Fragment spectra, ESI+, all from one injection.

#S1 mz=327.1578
299.1637 100 C19H23O3+ (loss of CO)
281.1532 81 C19H21O2+ (loss of CH2O2)
327.1577 65 C20H23O4+ (precursor)
223.1118 45 C16H15O+ (loss of C4H8O3)
59.0496 31 C3H7O+
283.1689 20 C19H23O2+ (loss of CO2)
267.1375 10 C18H19O2+ (loss of C2H4O2)
225.1277 9 C16H17O+ (loss of C4H6O3)
300.1668 9
195.1167 9 C15H15+ (loss of C5H8O4)
209.0962 8 C15H13O+ (loss of C5H10O3)
208.0875 7
282.1578 7
263.1429 6 C19H19O+ (loss of CH2O2 + H2O)
241.1222 6 C16H17O2+ (loss of C4H6O2)
291.1942 5
95.0854 4
249.1277 3
224.1149 3
83.0856 3
67.0545 3
71.0858 3
Annotation: Composition C20H23O4+; not identified further. Confidence 1.00. Retention 286 s.
Candidates, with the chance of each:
CC12CCCC3(C)C1=C(OC2=O)C(=O)c1cc(C(C)(C)O)ccc13 as [M+H]+, p=0.32
Cc1c2c3c(cc(=O)c1C)CCC14C(=O)OC(CC1C)C(C2)C34O as [M+H]+, p=0.06
CC1(C(=O)O)CCCC2(C)C1=C(O)C(=O)c1cc(C(C)(C)O)ccc12 as [M+H-H2O]+, p=0.05
Cc1cc(=O)c(C)c2c3c1CC1C4CC(C)C(CC2)(C(=O)O4)C31O as [M+H]+, p=0.05
not listed, p=0.52

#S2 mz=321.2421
303.2323 100 C20H31O2+ (loss of H2O)
69.0702 100 C5H9+
321.2428 96 C20H33O3+ (precursor)
133.1009 81 C10H13+ (loss of C10H20O3)
95.0855 77 C7H11+
81.0699 76 C6H9+
93.0699 72 C7H9+
121.1012 70 C9H13+
67.0545 64 C5H7+
71.0858 64 C5H11+
145.1011 63 C11H13+ (loss of C9H20O3)
139.1117 63 C9H15O+ (loss of C11H18O2)
107.0853 62 C8H11+
131.0853 61 C10H11+ (loss of C10H22O3)
119.0855 60 C9H11+
91.0540 58 C7H7+
147.1170 57 C11H15+ (loss of C9H18O3)
97.0647 56 C6H9O+
173.1322 56
165.1274 51 C11H17O+ (loss of C9H16O2)
99.0804 48 C6H11O+
109.1010 48 C8H13+
Annotation: Level 3: related to FA 18:4, with +C2H4O (+44.0262 Da). Ion C20H33O3+, neutral C20H32O3. The scaffold is a hypothesis. Retention 290 s.

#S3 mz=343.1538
297.1481 100 C19H21O3+ (loss of CH2O2)
325.1426 59 C20H21O4+ (loss of H2O)
279.1378 47 C19H19O2+ (loss of CH2O2 + H2O)
227.1271 25 C12H19O4+ (loss of C8H4O)
343.1522 21 C20H23O5+ (precursor)
163.1119 17 C11H15O+ (loss of C9H8O4)
99.0804 16 C6H11O+
95.0856 16 C7H11+
67.0544 15 C5H7+
281.1529 14 C19H21O2+ (loss of CH2O3)
121.1011 13 C9H13+
135.1166 12 C10H15+
298.1497 11
71.0857 8 C5H11+
109.1011 8 C8H13+
81.0699 7 C6H9+
125.0957 7 C8H13O+
300.0994 7
79.0543 7 C6H7+
93.0700 6 C7H9+
325.1057 6
107.0855 6 C8H11+
Annotation: Composition C20H23O5+; not identified further. Confidence 1.00. Retention 291 s.

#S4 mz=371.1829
371.1827 100 C20H28NaO5+ (precursor)
353.1721 34 C20H26NaO4+ (loss of H2O)
67.0545 10 C5H7+
329.2082 8
109.1009 8 C8H13+
81.0699 8 C6H9+
95.0854 8 C7H11+
107.0854 7 C8H11+
305.1147 6
83.0856 6 C6H11+
97.1012 4 C7H13+
125.0959 4 C8H13O+
331.1904 3 C20H27O4+ (loss of HNaO)
79.0544 3 C6H7+
338.1434 3
297.1840 3 C20H25O2+ (loss of H3NaO3)
69.0702 3 C5H9+
121.0287 3 C7H5O2+
91.0542 3 C7H7+
119.0855 3 C9H11+
354.1765 3
93.0697 2 C7H9+
Annotation: Ion C20H28NaO5+, likely [M+Na]+ of C20H28O5; structure open. Confidence 0.98. Retention 291 s.

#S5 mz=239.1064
239.1066 100 C16H15O2+ (precursor)
115.0541 23 C9H7+ (loss of C7H8O2)
161.0599 15 C10H9O2+ (loss of C6H6)
211.1118 12 C15H15O+ (loss of CO)
183.1165 8 C14H15+ (loss of C2O2)
224.0831 7 C15H12O2+•
179.0852 6 C14H11+ (loss of C2H4O2)
155.0854 6 C12H11+ (loss of C4H4O2)
197.1322 5
91.0542 5 C7H7+ (loss of C9H8O2)
169.1013 5 C13H13+ (loss of C3H2O2)
95.0855 4
137.0594 2 C8H9O2+ (loss of C8H6)
123.0443 2 C7H7O2+ (loss of C9H8)
141.0696 2 C11H9+ (loss of C5H6O2)
105.0701 2 C8H9+ (loss of C8H6O2)
121.0649 2 C8H9O+ (loss of C8H6O)
93.0698 2 C7H9+ (loss of C9H6O2)
197.0966 2 C14H13O+ (loss of C2H2O)
81.0701 2 C6H9+ (loss of C10H6O2)
129.0695 2 C10H9+ (loss of C6H6O2)
109.0648 2 C7H9O+ (loss of C9H6O)
Annotation: Composition C16H15O2+; not identified further. Confidence 1.00. Retention 294 s.

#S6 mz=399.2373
109.1011 100 C8H13+
125.0960 76 C8H13O+
67.0545 73 C5H7+
97.1012 66 C7H13+
189.1119 49 C9H17O4+
399.2375 48 C21H35O7+ (precursor)
83.0856 27 C6H11+
227.1277 27 C12H19O4+ (loss of C9H16O3)
173.1171 26 C9H17O3+
107.0854 21 C8H11+
55.0546 18 C4H7+
81.0699 15 C6H9+
171.1014 10 C9H15O3+
95.0853 10 C7H11+
155.1063 10 C9H15O2+
119.0854 9 C9H11+
93.0698 8 C7H9+
91.0540 7 C7H7+
111.0803 7 C7H11O+
135.0801 6 C9H11O+
69.0337 6 C4H5O+
79.0542 6 C6H7+
Annotation: Composition C21H35O7+; not identified further. Confidence 0.94. Retention 297 s.

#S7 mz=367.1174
335.0909 100 C20H15O5+ (loss of CH4O)
289.0853 22 C19H13O3+ (loss of C2H6O3)
307.0956 21 C19H15O4+ (loss of C2H4O2)
261.0907 15 C18H13O2+ (loss of C3H6O4)
317.0802 13 C20H13O4+ (loss of CH6O2)
336.0953 12
367.1168 10 C21H19O6+ (precursor)
275.2000 9
292.0726 7
278.0929 6
218.0725 6
264.0773 6
177.1273 5
151.1119 5
308.1024 4
247.0754 4 C17H11O2+ (loss of C4H8O4)
246.0680 4
95.0854 4
71.0859 4
55.0183 4
279.0991 4
219.0800 3
Annotation: Composition C21H19O6+; not identified further. Confidence 0.99. Retention 298 s.

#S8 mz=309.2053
291.1949 100 C18H27O3+ (loss of H2O)
309.2044 70 C18H29O4+ (precursor)
139.0753 54 C8H11O2+ (loss of C10H18O2)
95.0854 42 C7H11+
273.1844 40 C18H25O2+ (loss of 2 H2O)
93.0700 37 C7H9+
83.0856 33 C6H11+
81.0699 32 C6H9+
79.0543 28 C6H7+
167.0702 28
109.0646 26 C7H9O+
69.0702 26 C5H9+
109.1012 24 C8H13+
107.0854 24 C8H11+
67.0546 23 C5H7+
151.1116 23 C10H15O+ (loss of C8H14O3)
119.0854 23 C9H11+ (loss of C9H18O4)
111.0802 23 C7H11O+ (loss of C11H18O3)
193.1228 23
71.0857 22
123.0802 22 C8H11O+ (loss of C10H18O3)
121.1010 21 C9H13+ (loss of C9H16O4)
Annotation: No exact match. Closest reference: FA 18:2;O3 ([M+H-2H2O]+ 293.2111), shifted by +15.9949 (+O). Ion formula C18H29O4+. The scaffold is a hypothesis. Retention 298 s.

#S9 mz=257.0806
257.0806 100 C15H13O4+ (precursor)
153.0181 68 C7H5O4+ (loss of C8H8)
131.0491 46 C9H7O+ (loss of C6H6O3)
103.0541 6 C8H7+ (loss of C7H6O4)
185.1324 5
145.1011 4
173.0595 3 C11H9O2+ (loss of C4H4O2)
211.1479 3
151.0389 3 C8H7O3+ (loss of C7H6O)
159.1168 3
171.0288 3
91.0542 2
107.0490 2
215.0702 2
239.1790 2
154.0213 2
171.1167 2
179.0336 2
132.0524 2
131.0855 2
191.0702 2
173.1324 2
Annotation: Ion C15H13O4+, likely [M+H]+ of C15H12O4; structure open. Confidence 0.99. Retention 301 s.
Candidates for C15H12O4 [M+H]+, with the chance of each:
Pinocembrin, O=C1CC(c2ccccc2)Oc2cc(O)cc(O)c21, p=0.33
Pinocembrin chalcone, O=C(C=Cc1ccccc1)c1c(O)cc(O)cc1O, p=0.08
not listed, p=0.59

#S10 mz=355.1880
355.1877 100 C20H28NaO4+ (precursor)
95.0855 9 C7H11+
67.0545 9 C5H7+
81.0700 5 C6H9+
175.0752 4 C11H11O2+ (loss of C9H17NaO2)
337.1774 4 C20H26NaO3+ (loss of H2O)
121.0284 4 C7H5O2+
97.1012 4 C7H13+
71.0859 4 C5H11+
109.1014 3 C8H13+
93.0698 3 C7H9+
79.0540 3 C6H7+
125.0965 3 C8H13O+
133.1011 3 C10H13+
83.0856 3 C6H11+
197.0781 3 C8H14NaO4+ (loss of C12H14)
351.1603 3
107.0853 2 C8H11+
91.0542 2 C7H7+
57.0702 2 C4H9+
55.0548 2 C4H7+
64.9025 2
Annotation: Ion C20H28NaO4+, likely [M+Na]+ of C20H28O4; structure open. Confidence 0.98. Retention 304 s.

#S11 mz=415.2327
97.1012 100 C7H13+
125.0960 83 C8H13O+
189.1124 49 C9H17O4+
107.0855 33 C8H11+
415.2380 33
55.0548 31 C4H7+
227.1271 24 C12H19O4+ (loss of C9H16O4)
83.0856 21 C6H11+
81.0699 16 C6H9+
69.0703 14 C5H9+
67.0546 9 C5H7+
79.0544 8 C6H7+
171.1011 7 C9H15O3+
153.0905 7 C9H13O2+
167.0710 6 C9H11O3+
181.0493 6 C9H9O4+
143.1067 6 C8H15O2+
109.1012 6 C8H13+
93.0696 5 C7H9+
95.0854 5 C7H11+
121.1010 5 C9H13+
135.0803 5 C9H11O+
Annotation: Composition C21H35O8+; not identified further. Confidence 0.94. Retention 304 s.

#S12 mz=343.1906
283.1685 100 C19H23O2+ (loss of C2H4O2)
225.1273 63 C16H17O+ (loss of C5H10O3)
343.1872 22 C21H27O4+ (precursor)
265.1581 17 C19H21O+ (loss of C2H6O3)
95.0856 16 C7H11+
325.1782 15
59.0495 15 C3H7O+
311.1624 15
284.1718 12
229.1218 8 C15H17O2+ (loss of C6H10O2)
139.1115 8 C9H15O+
315.1584 7 C19H23O4+ (loss of C2H4)
121.1012 6 C9H13+
203.1277 6 C10H19O4+ (loss of C11H8)
81.0700 6 C6H9+
67.0544 5 C5H7+
283.1361 4
197.0960 3
226.1297 3
125.0961 3
93.0698 2
211.1112 2
Annotation: Composition C21H27O4+; not identified further. Likely class: Prenol lipids. Confidence 1.00. Retention 305 s.

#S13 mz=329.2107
269.1897 100 C19H25O+ (loss of C2H4O2)
311.1999 75 C21H27O2+ (loss of H2O)
251.1793 33 C19H23+ (loss of C2H6O3)
329.2111 29 C21H29O3+ (precursor)
187.1117 24
211.1480 17 C16H19+ (loss of C5H10O3)
97.0648 11
59.0496 11 C3H7O+
145.1012 10 C11H13+ (loss of C10H16O3)
270.1933 10
155.0855 10 C12H11+ (loss of C9H18O3)
195.1168 9 C15H15+ (loss of C6H14O3)
312.2031 9
175.1116 8 C12H15O+ (loss of C9H14O2)
283.1690 7
201.0908 6
213.1273 6
189.1273 6 C13H17O+ (loss of C8H12O2)
236.1560 6
95.0856 6 C7H11+
169.1012 6 C13H13+ (loss of C8H16O3)
183.1169 5 C14H15+ (loss of C7H14O3)
Annotation: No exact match. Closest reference: 9-hydroxy-7-(2-hydroxypropan-2-yl)-1,4a-dimethyl-2,3,4,9,10,10a-hexahydrophenanthrene-1-carboxylic acid, CC(C)(O)c1ccc2c(c1)C(O)CC1C(C)(C(=O)O)CCCC21C ([M+H-H2O]+ 315.1955), shifted by +14.0157 (+CH2). That gives C21H29O3+. Likely change: one more CH2 (methylated form or homolog). The formula is firmer than the structure. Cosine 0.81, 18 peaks. Retention 306 s.

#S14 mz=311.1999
311.1998 100 C21H27O2+ (precursor)
251.1792 64 C19H23+ (loss of C2H4O2)
236.1558 61 C18H20+•
145.1011 58 C11H13+ (loss of C10H14O2)
195.1168 17 C15H15+ (loss of C6H12O2)
209.1324 13 C16H17+ (loss of C5H10O2)
107.0855 10 C8H11+
93.0699 8 C7H9+
237.1608 7
252.1831 6
95.0855 6 C7H11+
131.0855 6 C10H11+ (loss of C11H16O2)
157.1011 6 C12H13+ (loss of C9H14O2)
211.1480 6 C16H19+ (loss of C5H8O2)
181.1010 6 C14H13+ (loss of C7H14O2)
119.0855 5 C9H11+ (loss of C12H16O2)
296.1765 5
81.0700 5 C6H9+
183.1169 5 C14H15+ (loss of C7H12O2)
171.1165 5 C13H15+ (loss of C8H12O2)
169.1012 5 C13H13+ (loss of C8H14O2)
221.1325 4 C17H17+ (loss of C4H10O2)
Annotation: Composition C21H27O2+; not identified further. Confidence 1.00. Retention 307 s.
Candidates, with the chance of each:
Methyl 7,15-dihydroxydehydroabietate, COC(=O)C1(C)CCCC2(C)c3ccc(C(C)(C)O)cc3C(O)CC12 as [M+H-2H2O]+, p=0.20
COC(=O)C1(C)CCCC2(C)C1=CC(O)c1cc(C(C)C)ccc12 as [M+H-H2O]+, p=0.17
not listed, p=0.63

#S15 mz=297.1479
199.1115 100 C14H15O+ (loss of C5H6O2)
269.1533 85 C18H21O2+ (loss of CO)
251.1789 56
81.0700 35 C6H9+
253.1584 35 C18H21O+ (loss of CO2)
211.1117 33 C15H15O+ (loss of C4H6O2)
95.0854 30 C7H11+
145.1010 25 C11H13+ (loss of C8H8O3)
297.1476 20 C19H21O3+ (precursor)
67.0546 19 C5H7+
93.0698 17 C7H9+
109.1011 16 C8H13+ (loss of C11H8O3)
195.1166 16 C15H15+ (loss of C4H6O3)
107.0856 16 C8H11+ (loss of C11H10O3)
181.1013 15 C14H13+ (loss of C5H8O3)
83.0856 14 C6H11+
69.0702 14 C5H9+
183.1166 13 C14H15+ (loss of C5H6O3)
121.1008 13 C9H13+ (loss of C10H8O3)
97.0648 12 C6H9O+
209.1325 12 C16H17+ (loss of C3H4O3)
57.0703 11 C4H9+
Annotation: Composition C19H21O3+; not identified further. Confidence 1.00. Retention 307 s.

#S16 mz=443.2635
125.0961 100 C8H13O+
135.1167 83 C10H15+
97.1012 73 C7H13+
189.1123 58 C9H17O4+
153.1276 46 C10H17O+
443.2631 45 C23H39O8+ (precursor)
217.1431 44 C11H21O4+
107.0856 39 C8H11+
69.0701 37 C5H9+
83.0856 35 C6H11+
227.1279 29 C12H19O4+
55.0547 26 C4H7+
93.0698 24 C7H9+
97.0646 23 C6H9O+
81.0700 21 C6H9+
255.1584 21 C14H23O4+ (loss of C9H16O4)
67.0545 18 C5H7+
95.0854 11 C7H11+
121.1009 10 C9H13+
425.2523 10 C23H37O7+ (loss of H2O)
109.1014 7 C8H13+
153.0901 6 C9H13O2+
Annotation: Composition C23H39O8+; not identified further. Confidence 0.93. Retention 310 s.

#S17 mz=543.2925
355.1880 100 C20H28NaO4+ (loss of C9H16O4)
543.2913 29 C29H44NaO8+ (precursor)
211.0939 22 C9H16NaO4+
356.1898 12
209.0788 6 C9H14NaO4+
225.0728 2
137.0603 2
477.7275 2
525.6091 2
107.0852 2
83.0859 2
113.0489 2
75.0094 2
116.9417 1
55.0548 1
Annotation: Ion C29H44NaO8+, likely [M+Na]+ of C29H44O8; structure open. Confidence 0.98. Retention 312 s.

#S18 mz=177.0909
177.0910 100 C11H13O2+ (precursor)
149.0961 17 C10H13O+ (loss of CO)
93.0698 10 C7H9+ (loss of C4H4O2)
121.0649 10 C8H9O+ (loss of C3H4O)
117.0699 10 C9H9+ (loss of C2H4O2)
121.1012 8 C9H13+ (loss of C2O2)
145.0285 7
131.0854 6 C10H11+ (loss of CH2O2)
107.0490 6 C7H7O+ (loss of C4H6O)
159.1165 5
91.0543 5 C7H7+ (loss of C4H6O2)
81.0701 5 C6H9+ (loss of C5H4O2)
107.0855 5 C8H11+ (loss of C3H2O2)
79.0544 4 C6H7+ (loss of C5H6O2)
162.0675 4 C10H10O2+•
149.0600 4 C9H9O2+ (loss of C2H4)
95.0856 4 C7H11+ (loss of C4H2O2)
67.0547 3 C5H7+ (loss of C6H6O2)
145.0648 3 C10H9O+ (loss of CH4O)
105.0697 3 C8H9+ (loss of C3H4O2)
135.0438 3 C8H7O2+ (loss of C3H6)
135.0804 3 C9H11O+ (loss of C2H2O)
Annotation: Composition C11H13O2+; not identified further. Confidence 0.99. Retention 314 s.

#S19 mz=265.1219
265.1219 100 C18H17O2+ (precursor)
81.0700 33 C6H9+ (loss of C12H8O2)
67.0546 30 C5H7+ (loss of C13H10O2)
95.0855 29 C7H11+ (loss of C11H6O2)
250.0988 29 C17H14O2+•
109.1012 21
123.1168 15
205.1008 8 C16H13+ (loss of C2H4O2)
93.0698 7 C7H9+ (loss of C11H8O2)
234.1029 6 C17H14O+•
107.0854 6 C8H11+ (loss of C10H6O2)
91.0540 6 C7H7+ (loss of C11H10O2)
233.0959 6 C17H13O+ (loss of CH4O)
121.1009 6
99.0805 5 C6H11O+ (loss of C12H6O)
71.0857 5
79.0543 4 C6H7+ (loss of C12H10O2)
137.1325 4
167.1069 4
173.1322 4
137.0596 4 C8H9O2+ (loss of C10H8)
135.1168 4
Annotation: Composition C18H17O2+; not identified further. Confidence 0.99. Retention 315 s.

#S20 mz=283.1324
177.0908 100 C11H13O2+ (loss of C7H6O)
91.0542 79 C7H7+ (loss of C11H12O3)
192.0780 72 C11H12O3+•
265.1219 59 C18H17O2+ (loss of H2O)
283.1319 42 C18H19O3+ (precursor)
107.0491 37 C7H7O+ (loss of C11H12O2)
239.1056 31 C16H15O2+ (loss of C2H4O)
121.0648 31 C8H9O+ (loss of C10H10O2)
79.0544 25 C6H7+
250.0983 23 C17H14O2+•
105.0699 19 C8H9+ (loss of C10H10O3)
191.0708 16 C11H11O3+ (loss of C7H8)
135.0802 14 C9H11O+ (loss of C9H8O2)
163.0751 14 C10H11O2+ (loss of C8H8O)
255.1742 13
137.0595 13 C8H9O2+ (loss of C10H10O)
109.1010 12 C8H13+ (loss of C10H6O3)
224.0830 12 C15H12O2+•
95.0854 11 C7H11+ (loss of C11H8O3)
266.1250 11
265.1576 11
107.0855 11 C8H11+ (loss of C10H8O3)
Annotation: Composition C18H19O3+; not identified further. Confidence 0.99. Retention 316 s.

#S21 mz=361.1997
343.1902 100 C21H27O4+ (loss of H2O)
201.0910 95 C13H13O2+ (loss of C8H16O3)
361.2003 45 C21H29O5+ (precursor)
247.0962 22 C14H15O4+ (loss of C7H14O)
283.1677 21
251.1428 18 C18H19O+ (loss of C3H10O4)
227.1071 17 C15H15O2+ (loss of C6H14O3)
241.1582 16 C17H21O+ (loss of C4H8O4)
233.0766 13
255.1388 13 C17H19O2+ (loss of C4H10O3)
297.1488 12 C19H21O3+ (loss of C2H8O2)
163.0761 12 C10H11O2+ (loss of C11H18O3)
213.0917 11 C14H13O2+ (loss of C7H16O3)
107.0859 11 C8H11+
227.1443 10
315.1581 9 C19H23O4+ (loss of C2H6O)
344.1947 9
343.1540 8
163.1120 6 C11H15O+ (loss of C10H14O4)
191.1069 5 C12H15O2+ (loss of C9H14O3)
207.0632 5
173.0961 5 C12H13O+ (loss of C9H16O4)
Annotation: Ion formula probably C21H29O5+. Confidence 0.86. Retention 319 s.

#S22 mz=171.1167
171.1167 100 C13H15+ (precursor)
143.0855 80 C11H11+ (loss of C2H4)
55.0547 27 C4H7+ (loss of C9H8)
129.0698 24 C10H9+ (loss of C3H6)
97.1012 23
89.0709 21
83.0856 19 C6H11+ (loss of C7H4)
148.9771 19
156.0933 18 C12H12+•
72.0447 15
128.0619 12 C10H8+•
130.9666 11
107.0855 7 C8H11+ (loss of C5H4)
142.0776 7
79.0543 7 C6H7+ (loss of C7H8)
81.0701 6 C6H9+ (loss of C7H6)
69.0702 6 C5H9+ (loss of C8H6)
125.0960 6
144.0891 5
67.0546 5 C5H7+ (loss of C8H8)
131.0852 5 C10H11+ (loss of C3H4)
88.9525 5
Annotation: Composition C13H15+; not identified further. Confidence 0.95. Retention 319 s.

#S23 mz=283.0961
283.0961 100 C17H15O4+ (precursor)
192.0416 27 C10H8O4+•
91.0542 23 C7H7+ (loss of C10H8O4)
81.0700 3 C6H9+
95.0854 3
109.1012 3
223.1120 3
67.0546 3 C5H7+
255.1741 2
241.1217 2
93.0699 2 C7H9+ (loss of C10H6O4)
145.1006 2
99.0805 1
265.1571 1
153.0185 1 C7H5O4+ (loss of C10H10)
237.1628 1
135.1168 1
222.1035 1
199.1116 1
223.1483 1
195.1172 1
225.1282 1
Annotation: Composition C17H15O4+; not identified further. Confidence 0.98. Retention 320 s.

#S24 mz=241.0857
163.0390 100 C9H7O3+ (loss of C6H6)
241.0861 67 C15H13O3+ (precursor)
185.1326 32
171.1169 26
199.1481 25
135.0438 21 C8H7O2+ (loss of C7H6O)
143.0856 18 C11H11+ (loss of C4H2O3)
157.1012 17 C12H13+ (loss of C3O3)
173.1324 17
185.0964 13 C13H13O+ (loss of C2O2)
213.0911 12 C14H13O2+ (loss of CO)
159.1169 11
91.0541 10 C7H7+ (loss of C8H6O3)
129.0699 9 C10H9+ (loss of C5H4O3)
131.0853 9
81.0699 8
117.0695 8 C9H9+ (loss of C6H4O3)
79.0544 8 C6H7+ (loss of C9H6O3)
95.0854 8
145.1009 5
93.0698 4 C7H9+ (loss of C8H4O3)
69.0701 4
Annotation: Composition C15H13O3+; not identified further. May be an in-source fragment. Confidence 0.99. Retention 325 s.

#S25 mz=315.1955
315.1945 100 C20H27O3+ (precursor)
269.1895 44 C19H25O+ (loss of CH2O2)
121.1011 30 C9H13+ (loss of C11H14O3)
149.0960 18 C10H13O+ (loss of C10H14O2)
187.1116 18 C13H15O+ (loss of C7H12O2)
95.0854 16 C7H11+
107.0854 16 C8H11+
147.0804 15 C10H11O+ (loss of C10H16O2)
297.1839 14 C20H25O2+ (loss of H2O)
213.1275 12 C15H17O+ (loss of C5H10O2)
251.1787 12 C19H23+ (loss of CH2O2 + H2O)
99.0803 11
167.1066 11
139.1115 9 C9H15O+ (loss of C11H12O2)
93.0698 9 C7H9+
81.0699 9 C6H9+
71.0858 9
287.1987 7
161.0960 7 C11H13O+ (loss of C9H14O2)
69.0701 7
227.1432 6 C16H19O+ (loss of C4H8O2)
125.0959 6 C8H13O+ (loss of C12H14O2)
Annotation: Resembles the [M+H-H2O]+ spectrum of 7-hydroxy-1,4a-dimethyl-9-oxo-7-propan-2-yl-2,3,4,4b,5,6,10,10a-octahydrophenanthrene-1-carboxylic acid (CC(C)C1(O)C=C2C(=O)CC3C(C)(C(=O)O)CCCC3(C)C2CC1, m/z 317.2111); the precursor differs by -H2. Ion formula C20H27O3+. The link is tentative. Retention 325 s.

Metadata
Source given for the study: C57BL/6N
Mass spectrometer: Q Exactive
Preparation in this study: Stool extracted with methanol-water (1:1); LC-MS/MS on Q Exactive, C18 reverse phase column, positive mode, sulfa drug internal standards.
Sample metadata: method: C18 reverse phase, positive mode, Q Exactive; time: surgery; extract: methanol-water (1:1); latitude and longitude as deposited: 42.06 N, 87.67 W; material: rodent bedding
Project: ONR Primary - Stool
Tags: sleep, GNPS, ONR, Stool, Metabolomics
